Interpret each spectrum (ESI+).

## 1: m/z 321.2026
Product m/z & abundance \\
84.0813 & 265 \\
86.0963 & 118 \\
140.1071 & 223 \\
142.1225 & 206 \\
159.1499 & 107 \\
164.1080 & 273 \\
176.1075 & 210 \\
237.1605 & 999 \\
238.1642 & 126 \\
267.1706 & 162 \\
Peaks explained: 237.1605 C13H21N2O2+, 176.1075 C11H14NO+, 164.1080 C10H14NO+, 142.1225 C8H16NO+, 140.1071 C8H14NO+, 84.0813 C5H10N+. Ion C14H29N2O6+, likely [M+H]+ of C14H28N2O6; structure open. Eluted at 18 s.
Structure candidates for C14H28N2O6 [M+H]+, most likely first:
- CCC(=O)NCCCCCNCC(=O)C(O)C(O)C(O)CO (in silico) (20%)
- something else (80%)

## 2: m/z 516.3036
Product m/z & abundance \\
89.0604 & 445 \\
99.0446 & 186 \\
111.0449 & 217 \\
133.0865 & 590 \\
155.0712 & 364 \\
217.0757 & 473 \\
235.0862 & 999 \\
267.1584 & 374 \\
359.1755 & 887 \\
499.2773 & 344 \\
Fragments: 267.1584 C15H23O4+, 133.0865 C6H13O3+, 89.0604 C4H9O2+. Composition C22H46NO12+; not identified further. Eluted at 184 s.

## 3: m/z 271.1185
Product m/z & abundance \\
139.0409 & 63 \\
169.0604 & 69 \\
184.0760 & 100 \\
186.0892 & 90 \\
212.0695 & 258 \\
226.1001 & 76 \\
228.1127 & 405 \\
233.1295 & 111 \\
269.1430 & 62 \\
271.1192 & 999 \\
Composition C14H15N4O2+; not identified further. Eluted at 104 s.

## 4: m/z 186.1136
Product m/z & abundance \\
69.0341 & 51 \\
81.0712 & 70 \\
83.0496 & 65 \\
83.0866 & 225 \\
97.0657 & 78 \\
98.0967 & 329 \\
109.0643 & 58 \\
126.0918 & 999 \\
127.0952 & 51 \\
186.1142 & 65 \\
Peaks explained: 126.0918 C7H12NO+, 98.0967 C6H12N+. Ion C9H16NO3+, likely [M+H]+ of C9H15NO3; structure open. Eluted at 177 s.

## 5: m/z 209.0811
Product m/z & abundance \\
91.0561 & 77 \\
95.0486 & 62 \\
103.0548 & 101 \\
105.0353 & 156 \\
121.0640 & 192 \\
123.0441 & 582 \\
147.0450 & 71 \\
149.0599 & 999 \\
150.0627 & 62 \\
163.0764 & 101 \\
Main product ions: 149.0599 C9H9O2+, 123.0441 C7H7O2+, 121.0640 C8H9O+, 103.0548 C8H7+. Composition C11H13O4+; not identified further. Eluted at 68 s.

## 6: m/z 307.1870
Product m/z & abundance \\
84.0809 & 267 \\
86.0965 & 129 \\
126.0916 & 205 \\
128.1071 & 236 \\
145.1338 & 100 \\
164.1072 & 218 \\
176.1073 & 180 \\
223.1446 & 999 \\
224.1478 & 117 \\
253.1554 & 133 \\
Fragment formulas: 223.1446 C12H19N2O2+, 164.1072 C10H14NO+, 128.1071 C7H14NO+, 84.0809 C5H10N+. Ion C13H27N2O6+, likely [M+H]+ of C13H26N2O6; structure open. Likely class: Organooxygen compounds. Eluted at 20 s.
Structure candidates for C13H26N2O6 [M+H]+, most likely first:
- CC(=O)NCCCCCNCC(=O)C(O)C(O)C(O)CO (in silico) (18%)
- CC(=O)NCCCCCNCC1(O)OC(CO)C(O)C1O (in silico) (3%)
- something else (79%)

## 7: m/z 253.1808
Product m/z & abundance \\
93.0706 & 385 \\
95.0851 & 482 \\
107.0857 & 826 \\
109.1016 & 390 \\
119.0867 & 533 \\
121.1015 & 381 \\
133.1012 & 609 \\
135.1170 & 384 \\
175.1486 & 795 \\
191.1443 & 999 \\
Assigned ions: 191.1443 C13H19O+, 175.1486 C13H19+, 107.0857 C8H11+. Composition C15H25O3+; not identified further. Eluted at 174 s.

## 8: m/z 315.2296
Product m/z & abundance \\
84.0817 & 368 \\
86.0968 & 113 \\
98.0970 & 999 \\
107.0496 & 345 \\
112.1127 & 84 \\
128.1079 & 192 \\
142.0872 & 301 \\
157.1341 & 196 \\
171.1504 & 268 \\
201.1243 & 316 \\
Assigned ions: 201.1243 C9H17N2O3+, 107.0496 C7H7O+, 98.0970 C6H12N+, 84.0817 C5H10N+. Composition C16H31N2O4+; not identified further. Likely class: Carboxylic acids and derivatives. Eluted at 190 s.

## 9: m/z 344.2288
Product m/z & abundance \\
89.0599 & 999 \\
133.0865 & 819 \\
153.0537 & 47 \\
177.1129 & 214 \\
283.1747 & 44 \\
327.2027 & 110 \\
Assigned ions: 177.1129 C8H17O4+, 133.0865 C6H13O3+, 89.0599 C4H9O2+. C14H30O8, seen as [M+NH4]+; assigned to heptaethylene glycol, OCCOCCOCCOCCOCCOCCOCCO. Likely class: Organooxygen compounds. Eluted at 154 s.
Structure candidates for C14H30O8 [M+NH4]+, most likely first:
- heptaethylene glycol, OCCOCCOCCOCCOCCOCCOCCO (94%)
- something else (6%)

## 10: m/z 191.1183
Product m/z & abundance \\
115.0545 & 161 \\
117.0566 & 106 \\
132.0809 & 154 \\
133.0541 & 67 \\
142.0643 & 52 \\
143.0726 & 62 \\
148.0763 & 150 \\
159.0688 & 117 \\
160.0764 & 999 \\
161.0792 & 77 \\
Assigned ions: 160.0764 C10H10NO+, 148.0763 C9H10NO+, 132.0809 C9H10N+, 115.0545 C9H7+. Ion C11H15N2O+, likely [M+H]+ of C11H14N2O; structure open. Likely class: Indoles and derivatives. Eluted at 31 s.
Structure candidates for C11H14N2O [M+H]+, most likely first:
- N-Methylserotonin, CNCCc1c[nH]c2ccc(O)cc12 (41%)
- Norpsilocin, CNCCc1c[nH]c2cccc(O)c12 (8%)
- something else (51%)

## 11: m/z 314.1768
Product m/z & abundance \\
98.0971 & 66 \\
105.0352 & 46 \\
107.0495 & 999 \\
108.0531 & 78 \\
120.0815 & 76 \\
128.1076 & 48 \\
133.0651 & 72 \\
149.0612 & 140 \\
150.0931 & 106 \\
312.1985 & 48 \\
Fragment formulas: 149.0612 C9H9O2+, 120.0815 C8H10N+, 107.0495 C7H7O+. Composition C19H24NO3+; not identified further. Eluted at 192 s.

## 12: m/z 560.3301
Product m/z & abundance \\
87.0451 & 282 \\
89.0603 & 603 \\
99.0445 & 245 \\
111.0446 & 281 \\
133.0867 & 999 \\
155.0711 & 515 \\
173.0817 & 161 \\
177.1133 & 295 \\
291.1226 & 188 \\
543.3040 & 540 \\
Fragments: 133.0867 C6H13O3+, 89.0603 C4H9O2+. Ion C24H50NO13+, likely [M+NH4]+ of C24H46O13; structure open. Eluted at 190 s.

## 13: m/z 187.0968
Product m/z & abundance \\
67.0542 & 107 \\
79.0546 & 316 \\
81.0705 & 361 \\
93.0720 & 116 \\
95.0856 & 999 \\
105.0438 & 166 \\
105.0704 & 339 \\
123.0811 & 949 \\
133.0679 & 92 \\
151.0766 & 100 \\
Main product ions: 123.0811 C8H11O+, 95.0856 C7H11+, 81.0705 C6H9+. Ion C9H15O4+, likely [M+H]+ of C9H14O4; structure open. Eluted at 155 s.

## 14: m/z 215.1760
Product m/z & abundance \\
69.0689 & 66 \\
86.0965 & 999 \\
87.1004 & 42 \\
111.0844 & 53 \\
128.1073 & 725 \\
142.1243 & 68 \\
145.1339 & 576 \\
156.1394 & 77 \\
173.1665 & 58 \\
Assigned ions: 145.1339 C7H17N2O+, 128.1073 C7H14NO+, 86.0965 C5H12N+. Ion C11H23N2O2+, likely [M+H]+ of C11H22N2O2; structure open. Eluted at 151 s.
Structure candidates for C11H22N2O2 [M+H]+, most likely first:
- CCCC(=O)NCCCCCNC(C)=O (in silico) (20%)
- something else (80%)

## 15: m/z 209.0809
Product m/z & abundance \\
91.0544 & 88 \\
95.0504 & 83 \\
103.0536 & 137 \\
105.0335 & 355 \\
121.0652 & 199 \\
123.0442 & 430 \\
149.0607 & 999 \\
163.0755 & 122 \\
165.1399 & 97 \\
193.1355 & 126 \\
Peaks explained: 149.0607 C9H9O2+, 123.0442 C7H7O2+. Composition C11H13O4+; not identified further. Eluted at 108 s.

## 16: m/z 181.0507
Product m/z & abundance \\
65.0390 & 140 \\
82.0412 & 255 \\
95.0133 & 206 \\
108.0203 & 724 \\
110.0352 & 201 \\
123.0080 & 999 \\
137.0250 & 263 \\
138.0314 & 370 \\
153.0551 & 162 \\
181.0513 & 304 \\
Main product ions: 153.0551 C8H9O3+, 95.0133 C5H3O2+, 65.0390 C5H5+. Composition C9H9O4+; not identified further. Possibly formed in the source. Eluted at 197 s.

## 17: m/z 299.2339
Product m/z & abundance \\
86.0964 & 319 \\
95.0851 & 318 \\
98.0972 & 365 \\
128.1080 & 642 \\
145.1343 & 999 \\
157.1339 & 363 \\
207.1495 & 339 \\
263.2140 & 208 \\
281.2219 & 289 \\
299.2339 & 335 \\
Peaks explained: 145.1343 C7H17N2O+, 128.1080 C7H14NO+. Ion C16H31N2O3+, likely [M+H]+ of C16H30N2O3; structure open. Eluted at 164 s.

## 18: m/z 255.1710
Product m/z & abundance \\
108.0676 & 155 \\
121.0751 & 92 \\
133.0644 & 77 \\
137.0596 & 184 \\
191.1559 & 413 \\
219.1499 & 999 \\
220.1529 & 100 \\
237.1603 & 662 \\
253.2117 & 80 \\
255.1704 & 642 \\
Ion C13H23N2O3+, likely [M+H]+ of C13H22N2O3; structure open. Likely class: Hydroxy acids and derivatives. Eluted at 148 s.

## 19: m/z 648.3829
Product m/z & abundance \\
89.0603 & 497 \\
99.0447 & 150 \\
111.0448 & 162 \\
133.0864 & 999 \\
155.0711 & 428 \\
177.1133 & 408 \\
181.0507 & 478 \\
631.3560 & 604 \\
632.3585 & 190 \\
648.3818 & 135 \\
Fragment formulas: 631.3560 C28H55O15+, 181.0507 C9H9O4+, 133.0864 C6H13O3+, 89.0603 C4H9O2+. Ion C28H58NO15+, likely [M+NH4]+ of C28H54O15; structure open. Eluted at 200 s.
Structure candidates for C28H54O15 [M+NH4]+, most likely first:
- OCCOCCOCCOCCOCCOCCOC1COC2C(OCCOCCOCCOCCOCCO)COC12 (in silico) (8%)
- O=C(O)CCCCC(=O)OCCOCCOCCOCCOCCOCCOCCOCCOCCOCCOCCO (5%)
- something else (87%)

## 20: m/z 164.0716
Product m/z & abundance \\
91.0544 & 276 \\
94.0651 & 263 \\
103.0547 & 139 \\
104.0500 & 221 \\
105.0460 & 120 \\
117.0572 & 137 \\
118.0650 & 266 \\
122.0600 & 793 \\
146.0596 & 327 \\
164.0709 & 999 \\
Main product ions: 146.0596 C9H8NO+, 122.0600 C7H8NO+, 118.0650 C8H8N+, 91.0544 C7H7+. Ion C9H10NO2+, likely [M+H]+ of C9H9NO2; structure open. Eluted at 168 s.
Structure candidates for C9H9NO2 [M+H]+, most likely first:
- O=C1CCc2cccc(O)c2N1 (25%)
- 5-hydroxy-3,4-dihydro-2(1h)-quinolinone, O=C1CCc2c(O)cccc2N1 (11%)
- O=C1CCc2cc(O)ccc2N1 (6%)
- something else (58%)

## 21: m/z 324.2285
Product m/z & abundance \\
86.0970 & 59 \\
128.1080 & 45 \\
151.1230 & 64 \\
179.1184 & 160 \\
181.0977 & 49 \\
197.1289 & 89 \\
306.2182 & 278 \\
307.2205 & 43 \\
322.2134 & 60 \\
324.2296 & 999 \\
Assigned ions: 306.2182 C17H28N3O2+, 179.1184 C10H15N2O+. Ion C17H30N3O3+, likely [M+H]+ of C17H29N3O3; structure open. Eluted at 166 s.

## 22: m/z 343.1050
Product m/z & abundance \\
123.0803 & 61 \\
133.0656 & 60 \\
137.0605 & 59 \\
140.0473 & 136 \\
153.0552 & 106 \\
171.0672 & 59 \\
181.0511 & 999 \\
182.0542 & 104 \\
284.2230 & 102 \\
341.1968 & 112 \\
Fragments: 181.0511 C9H9O4+, 153.0552 C8H9O3+. Composition C15H19O9+; not identified further. Eluted at 199 s.

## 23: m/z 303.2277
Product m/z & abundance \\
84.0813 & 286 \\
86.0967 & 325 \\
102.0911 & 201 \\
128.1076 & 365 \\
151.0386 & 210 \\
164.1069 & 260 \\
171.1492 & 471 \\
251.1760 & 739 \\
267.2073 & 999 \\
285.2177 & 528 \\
Best formula C15H30N2O4 as [M+H]+; not identified further. Eluted at 36 s.

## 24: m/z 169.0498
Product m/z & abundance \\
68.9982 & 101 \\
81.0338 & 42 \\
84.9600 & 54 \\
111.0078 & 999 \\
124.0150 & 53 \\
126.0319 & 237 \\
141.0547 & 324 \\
Fragments: 141.0547 C7H9O3+, 111.0078 C5H3O3+, 68.9982 C3HO2+. Composition C8H9O4+; not identified further. Likely class: Organooxygen compounds. Eluted at 99 s.

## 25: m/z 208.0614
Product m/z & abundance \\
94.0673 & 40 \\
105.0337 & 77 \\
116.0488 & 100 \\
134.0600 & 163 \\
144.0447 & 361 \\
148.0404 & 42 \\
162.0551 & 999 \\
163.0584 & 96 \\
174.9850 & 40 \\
Main product ions: 162.0551 C9H8NO2+, 144.0447 C9H6NO+, 134.0600 C8H8NO+. Ion C10H10NO4+, likely [M+H]+ of C10H9NO4; structure open. Likely class: Indoles and derivatives. Eluted at 91 s.
Structure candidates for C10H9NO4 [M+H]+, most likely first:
- 2-(7-hydroxy-2-oxo-1,3-dihydroindol-3-yl)acetic acid, O=C(O)CC1C(=O)Nc2c(O)cccc21 (14%)
- 2-(6-hydroxy-2-oxo-1,3-dihydroindol-3-yl)acetic acid, O=C(O)CC1C(=O)Nc2cc(O)ccc21 (5%)
- 2-(5-hydroxy-2-oxo-1,3-dihydroindol-3-yl)acetic acid, O=C(O)CC1C(=O)Nc2ccc(O)cc21 (in silico) (3%)
- something else (78%)

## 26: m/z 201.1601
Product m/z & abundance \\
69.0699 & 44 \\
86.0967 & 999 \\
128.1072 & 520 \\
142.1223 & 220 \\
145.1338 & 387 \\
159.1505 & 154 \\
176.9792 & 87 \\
C10H20N2O2, [M+H]+: C(CCCNC(=O)CC)CNC(C)=O or an isomer (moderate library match). Eluted at 76 s.

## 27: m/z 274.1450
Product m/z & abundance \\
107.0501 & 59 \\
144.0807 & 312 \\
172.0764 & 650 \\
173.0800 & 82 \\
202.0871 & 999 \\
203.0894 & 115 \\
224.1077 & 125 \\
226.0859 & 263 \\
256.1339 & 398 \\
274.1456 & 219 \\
Fragment formulas: 256.1339 C16H18NO2+, 202.0871 C12H12NO2+, 172.0764 C11H10NO+. Ion C16H20NO3+, likely [M+H]+ of C16H19NO3; structure open. Likely class: Quinolines and derivatives. Eluted at 170 s.
Structure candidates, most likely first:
- COc1c(CC2OC2(C)C)c(=O)n(C)c2ccccc12 as [M+H]+ (14%)
- Edulinine, COc1c(CC(O)C(C)(C)O)c(=O)n(C)c2ccccc12 as [M+H-H2O]+ (11%)
- Orijanone, COc1c(CC(=O)C(C)C)c(=O)n(C)c2ccccc12 as [M+H]+ (11%)
- COc1c2c(nc3c(C)cccc13)OC(C(C)(C)O)C2 as [M+H]+ (in silico) (6%)
- something else (58%)

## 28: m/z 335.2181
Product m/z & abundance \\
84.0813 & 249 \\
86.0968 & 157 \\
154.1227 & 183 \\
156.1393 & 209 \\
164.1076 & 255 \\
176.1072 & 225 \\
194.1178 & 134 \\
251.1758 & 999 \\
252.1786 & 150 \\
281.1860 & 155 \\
Fragments: 251.1758 C14H23N2O2+, 164.1076 C10H14NO+. Ion C15H31N2O6+, likely [M+H]+ of C15H30N2O6; structure open. Eluted at 27 s.
Structure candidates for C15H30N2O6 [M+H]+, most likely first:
- CCCC(=O)NCCCCCNCC(=O)C(O)C(O)C(O)CO (in silico) (11%)
- something else (89%)

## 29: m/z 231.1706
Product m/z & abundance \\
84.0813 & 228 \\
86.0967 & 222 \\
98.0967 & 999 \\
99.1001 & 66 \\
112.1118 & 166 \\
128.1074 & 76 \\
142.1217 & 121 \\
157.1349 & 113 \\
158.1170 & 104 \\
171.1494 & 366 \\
Fragments: 171.1494 C9H19N2O+, 98.0967 C6H12N+. Ion C11H23N2O3+, likely [M+H]+ of C11H22N2O3; structure open. Eluted at 29 s.

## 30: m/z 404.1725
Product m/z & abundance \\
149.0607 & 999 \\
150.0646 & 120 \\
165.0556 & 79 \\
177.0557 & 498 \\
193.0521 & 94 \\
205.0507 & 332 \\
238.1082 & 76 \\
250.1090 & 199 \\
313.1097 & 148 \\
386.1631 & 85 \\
Main product ions: 177.0557 C10H9O3+, 149.0607 C9H9O2+. Composition C21H26NO7+; not identified further. Eluted at 201 s.

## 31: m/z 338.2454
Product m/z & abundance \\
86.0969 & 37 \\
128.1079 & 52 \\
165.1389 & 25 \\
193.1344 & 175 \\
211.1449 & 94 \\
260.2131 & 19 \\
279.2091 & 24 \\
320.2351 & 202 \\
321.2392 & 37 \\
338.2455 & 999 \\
Main product ions: 320.2351 C18H30N3O2+, 211.1449 C11H19N2O2+, 193.1344 C11H17N2O+. Tentative composition C18H32N3O3+. Eluted at 185 s.

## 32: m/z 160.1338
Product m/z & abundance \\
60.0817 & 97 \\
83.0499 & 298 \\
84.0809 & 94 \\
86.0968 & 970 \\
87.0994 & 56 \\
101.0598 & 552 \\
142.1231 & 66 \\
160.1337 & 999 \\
Composition C8H18NO2+; not identified further. Eluted at 17 s.

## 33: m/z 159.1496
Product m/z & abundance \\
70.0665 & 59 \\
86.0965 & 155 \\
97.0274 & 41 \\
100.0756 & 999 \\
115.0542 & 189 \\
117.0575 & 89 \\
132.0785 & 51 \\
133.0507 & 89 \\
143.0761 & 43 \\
Fragment formulas: 100.0756 C5H10NO+, 86.0965 C5H12N+. Ion C8H19N2O+, likely [M+H]+ of C8H18N2O; structure open. Eluted at 33 s.

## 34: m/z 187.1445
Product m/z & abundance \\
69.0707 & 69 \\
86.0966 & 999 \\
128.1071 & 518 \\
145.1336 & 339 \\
Peaks explained: 128.1071 C7H14NO+, 86.0966 C5H12N+. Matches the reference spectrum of N-(5-acetamidopentyl)acetamide. Formula C9H18N2O2, ion [M+H]+, structure N(CCCCCNC(C)=O)C(C)=O. Eluted at 38 s.

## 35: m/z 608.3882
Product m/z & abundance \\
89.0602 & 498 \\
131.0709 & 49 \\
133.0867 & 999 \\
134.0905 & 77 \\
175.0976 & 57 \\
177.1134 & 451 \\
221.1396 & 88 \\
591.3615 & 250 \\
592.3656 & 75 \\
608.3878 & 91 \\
Assigned ions: 221.1396 C10H21O5+, 177.1134 C8H17O4+, 133.0867 C6H13O3+, 89.0602 C4H9O2+. Formula C26H54O14, ion [M+NH4]+. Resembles HO-PEG13-OH (OCCOCCOCCOCCOCCOCCOCCOCCOCCOCCOCCOCCOCCO) but not peak for peak; possibly an isomer. Eluted at 202 s.

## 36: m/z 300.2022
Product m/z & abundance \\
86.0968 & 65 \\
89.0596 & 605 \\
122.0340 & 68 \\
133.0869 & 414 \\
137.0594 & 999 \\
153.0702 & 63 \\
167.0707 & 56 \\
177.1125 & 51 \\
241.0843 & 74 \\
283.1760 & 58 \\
Main product ions: 283.1760 C12H27O7+, 137.0594 C8H9O2+, 133.0869 C6H13O3+, 89.0596 C4H9O2+. C12H26O7, seen as [M+NH4]+; assigned to Hexaethylene glycol, OCCOCCOCCOCCOCCOCCO. Eluted at 120 s.
Structure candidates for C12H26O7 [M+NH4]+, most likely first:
- Hexaethylene glycol, OCCOCCOCCOCCOCCOCCO (91%)
- something else (9%)

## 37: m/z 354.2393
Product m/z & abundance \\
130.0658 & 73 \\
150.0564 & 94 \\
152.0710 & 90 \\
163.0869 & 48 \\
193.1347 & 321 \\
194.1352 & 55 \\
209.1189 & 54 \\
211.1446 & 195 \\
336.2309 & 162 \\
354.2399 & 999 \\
Assigned ions: 336.2309 C18H30N3O3+, 211.1446 C11H19N2O2+, 193.1347 C11H17N2O+, 152.0710 C8H10NO2+, 150.0564 C8H8NO2+, 130.0658 C9H8N+. Ion C18H32N3O4+, likely [M+H]+ of C18H31N3O4; structure open. Eluted at 167 s.

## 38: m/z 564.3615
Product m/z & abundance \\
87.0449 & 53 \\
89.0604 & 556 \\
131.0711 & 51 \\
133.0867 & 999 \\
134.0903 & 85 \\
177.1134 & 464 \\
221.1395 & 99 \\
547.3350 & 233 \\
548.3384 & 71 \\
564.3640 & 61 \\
Peaks explained: 547.3350 C24H51O13+, 177.1134 C8H17O4+, 133.0867 C6H13O3+, 89.0604 C4H9O2+. [M+NH4]+ of dodecaethylene glycol (C24H50O13); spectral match. OCCOCCOCCOCCOCCOCCOCCOCCOCCOCCOCCOCCO. Eluted at 196 s.

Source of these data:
Species: Homo sapiens
Instrument: impact
Run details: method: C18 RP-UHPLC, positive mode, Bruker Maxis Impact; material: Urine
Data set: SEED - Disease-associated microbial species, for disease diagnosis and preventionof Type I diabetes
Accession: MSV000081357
